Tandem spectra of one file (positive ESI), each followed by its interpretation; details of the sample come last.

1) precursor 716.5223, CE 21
184.0732 <100%> = C5H15NO4P+, 577.5096 <34%>, 185.0770 <6%>, 576.5063 <6%>, 575.5034 <3%>, 86.0965 <1%>
ID: Ion formula C39H75NO8P+; adduct and structure open. Likely class: Glycerophospholipids. RT 7.1 min.

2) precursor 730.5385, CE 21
184.0732 <100%> = C5H15NO4P+, 730.5363 <78%> = C40H77NO8P+ precursor, 185.0765 <1%>, 86.0963 <1%>
ID: Ion formula C40H77NO8P+; adduct and structure open. Likely class: Glycerophospholipids. RT 7.1 min.

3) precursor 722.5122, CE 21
184.0733 <100%> = C5H15NO4P+, 360.2616 <83%>, 359.2579 <66%> = C23H35O3+, 364.2611 <39%> = C18H39NO4P+, 365.2647 <29%>, 185.0771 <23%>, 469.3118 <19%>, 468.3087 <17%> = C22H47NO7P+, 582.4960 <15%>, 691.5489 <11%>, 186.0776 <10%>, 93.0697 <9%> = C7H9+, 81.0699 <8%> = C6H9+, 131.0853 <7%> = C10H11+, 95.0852 <7%> = C7H11+, 121.1009 <6%> = C9H13+, 79.0541 <6%> = C6H7+, 91.0541 <6%> = C7H7+
ID: Ion formula C41H73NO7P+; adduct and structure open. Likely class: Glycerophospholipids. RT 7.1 min.

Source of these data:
Sample origin: Homo sapiens; human cytomegalovirus
MS platform: Thermo Orbitrap Exploris 240
Study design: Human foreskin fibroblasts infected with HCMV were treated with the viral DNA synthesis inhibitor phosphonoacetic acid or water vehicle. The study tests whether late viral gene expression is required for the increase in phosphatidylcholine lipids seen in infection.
Method: positive mode, reversed phase C18
Strain: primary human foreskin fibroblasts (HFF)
Material: cultured primary fibroblast cells
Treatment: HCMV infection with vehicle (water)
Time: 72 hours post infection
Study: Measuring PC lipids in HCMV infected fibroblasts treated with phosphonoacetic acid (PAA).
